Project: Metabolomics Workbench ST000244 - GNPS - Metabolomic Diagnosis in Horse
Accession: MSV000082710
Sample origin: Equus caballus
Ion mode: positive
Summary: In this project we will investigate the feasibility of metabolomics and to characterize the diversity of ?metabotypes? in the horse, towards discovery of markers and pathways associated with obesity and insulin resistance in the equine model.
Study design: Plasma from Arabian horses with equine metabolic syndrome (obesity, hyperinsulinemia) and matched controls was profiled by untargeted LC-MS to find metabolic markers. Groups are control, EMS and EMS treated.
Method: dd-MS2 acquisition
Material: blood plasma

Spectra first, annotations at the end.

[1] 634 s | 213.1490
69.0708:4 [C5H9+] 83.0863:10 [C6H11+] 85.0656:6 [C5H9O+] 88.0765:6 88.9533:11 107.0862:10 [C8H11+] 109.1019:32 [C8H13+] 111.0810:14 [C7H11O+] 119.0862:12 [C9H11+ (C3H10O3 lost)] 121.1018:48 [C9H13+ (C3H8O3 lost)] 135.1176:11 [C10H15+ (C2H6O3 lost)] 137.0965:100 [C9H13O+ (C3H8O2 lost)] 149.1329:43 [C11H17+ (CH2O2 + H2O lost)] 149.9407:38 153.1276:9 [C10H17O+ (C2H4O2 lost)] 159.1169:5 [C12H15+ (3 H2O lost)] 177.1277:31 [C12H17O+ (2 H2O lost)] 195.1383:28 [C12H19O2+ (H2O lost)]
[2] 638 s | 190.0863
55.0187:9 [C3H3O+] 108.9052:7 130.0653:100 [C9H8N+ (C2H4O2 lost)] 131.0495:33 [C9H7O+ (C2H5NO lost)] 149.0235:8 166.9878:4 167.9770:9 172.0756:10 [C11H10NO+ (H2O lost)]
[3] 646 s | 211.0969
88.9532:27 124.9743:3 129.9803:3 147.1171:3 151.0757:98 [C9H11O2+ (C2H4O2 lost)] 151.1120:12 152.0789:4 165.0913:100 [C10H13O2+ (CH2O2 lost)] 166.0949:4 168.0767:20 169.0808:4 193.0864:57 [C11H13O3+ (H2O lost)] 194.0904:5
[4] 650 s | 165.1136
83.0610:6 [C4H7N2+ (C4H6N2 lost)] 100.0245:13 101.0256:4 107.0607:13 [C6H7N2+ (C2H6N2 lost)] 118.0354:17 120.0811:31 124.0872:100 [C6H10N3+ (C2H3N lost)] 125.0705:4 142.0255:3 142.9671:5 148.0869:28 [C8H10N3+ (NH3 lost)] 151.0755:25 165.1136:16 [C8H13N4+ (precursor)]
[5] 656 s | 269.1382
149.0963:13 [C10H13O+] 191.1066:6 [C12H15O2+ (C2H6O3 lost)] 205.1227:3 207.1016:5 [C12H15O3+ (C2H6O2 lost)] 209.1174:100 [C12H17O3+ (C2H4O2 lost)] 210.1208:10
[6] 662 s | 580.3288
59.0502:3 148.0045:100 [C2H7NNaO3S+] 526.2996:46 527.3038:12 544.3049:5
[7] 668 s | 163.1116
107.0494:100 [C7H7O+ (C4H8 lost)] 108.0527:5 135.0804:59 [C9H11O+ (C2H4 lost)] 136.0838:5 163.1115:27 [C11H15O+ (precursor)]
[8] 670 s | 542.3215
69.0703:4 [C5H9+] 86.0970:29 [C5H12N+] 104.1073:5 [C5H14NO+] 146.9818:100 [C2H5NaO4P+] 337.2735:40 338.2760:6 359.2544:5 [C21H36NaO3+] 483.2478:10 [C23H41NaO7P+ (C3H9N lost)]
[9] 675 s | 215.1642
57.0708:100 [C4H9+] 83.0863:6 [C6H11+] 125.9641:5 137.1325:6 [C10H17+ (C2H6O3 lost)] 141.0916:6 [C8H13O2+ (C4H10O lost)] 151.9397:27 155.1432:23 [C10H19O+ (C2H4O2 lost)] 157.0267:8 169.1594:7 [C11H21O+ (CH2O2 lost)] 194.0069:4 197.1550:5 [C12H21O2+ (H2O lost)]
[10] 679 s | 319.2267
81.0706:25 [C6H9+] 95.0861:14 [C7H11+] 107.0859:15 [C8H11+] 109.1016:22 [C8H13+] 123.1172:35 [C9H15+] 125.0964:13 [C8H13O+] 133.1016:39 [C10H13+] 135.1169:14 [C10H15+] 139.1118:12 [C9H15O+] 147.1168:49 [C11H15+] 149.1326:30 [C11H17+] 151.1114:8 [C10H15O+] 179.1071:16 [C11H15O2+] 193.1226:67 [C12H17O2+] 215.1791:14 [C16H23+] 255.2099:32 [C19H27+ (CH2O2 + H2O lost)] 273.2214:100 [C19H29O+ (CH2O2 lost)] 274.2234:17
[11] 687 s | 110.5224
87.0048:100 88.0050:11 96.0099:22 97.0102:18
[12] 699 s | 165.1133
81.0427:3 83.0608:8 [C4H7N2+ (C4H6N2 lost)] 100.0247:4 107.0608:18 [C6H7N2+ (C2H6N2 lost)] 118.0350:7 120.0813:14 124.0870:100 [C6H10N3+ (C2H3N lost)] 125.0708:11 148.0867:24 [C8H10N3+ (NH3 lost)] 165.1135:16 [C8H13N4+ (precursor)]

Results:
1 (213.1490): Ion formula C12H21O3+; adduct and structure open. (p = 1.00)
2 (190.0863): Ion C11H12NO2+, likely [M+H]+ of C11H11NO2; structure open. Likely class: Indoles and derivatives.
Candidates for C11H11NO2 [M+H]+, with the chance of each: Indole-3-propionic acid, O=C(O)CCc1c[nH]c2ccccc12, p=29% | not listed, p=71%
3 (211.0969): Ion C11H15O4+, likely [M+H]+ of C11H14O4; structure open. Likely class: Phenylpropanoic acids.
Candidates for C11H14O4 [M+H]+, with the chance of each: 3-(3,5-dimethoxyphenyl)propanoic acid, COc1cc(CCC(=O)O)cc(OC)c1, p=38% | not listed, p=62%
4 (165.1136): Ion formula C8H13N4+; adduct and structure open.
5 (269.1382): Ion formula C14H21O5+; adduct and structure open. (p = 0.99)
6 (580.3288): Ion C29H51NNaO7S+, likely [M+Na]+ of C29H51NO7S; structure open. (p = 0.95).
Candidates for C29H51NO7S [M+Na]+, with the chance of each: CC(CCCC(C)C1CCC2C3C(O)CC4CC(O)CCC4(C)C3CC(O)C12C)C(=O)NCCS(=O)(=O)O, p=30% | not listed, p=70%
7 (163.1116): Ion formula C11H15O+; adduct and structure open.
Candidates for C11H16O2 [M+H-H2O]+, with the chance of each: 1-(4-ethoxyphenyl)propan-1-ol, CCOc1ccc(C(O)CC)cc1, p=18% | not listed, p=82%
8 (542.3215): Ion C26H50NNaO7P+, likely [M+Na]+ of C26H50NO7P; structure open.
9 (215.1642): Ion C12H23O3+, likely [M+H]+ of C12H22O3; structure open. (p = 0.87)
10 (319.2267): Ion C20H31O3+, likely [M+H]+ of C20H30O3; structure open. (p = 0.92).
Candidates, with the chance of each: Isosteviol, CC12CCC3C(CCC4C(C)(C(=O)O)CCCC34C)(CC1=O)C2 as [M+H]+, p=23% | Steviol, C=C1CC23CCC4C(C)(C(=O)O)CCCC4(C)C2CCC1(O)C3 as [M+H]+, p=15% | C=C1CCC2C(C)(C(=O)O)CCCC2(C)C1CCC(=CCO)CO as [M+H-H2O]+, p=4% | not listed, p=58%
11 (110.5224): Unknown.
12 (165.1133): Ion formula C8H13N4+; adduct and structure open. (p = 1.00)
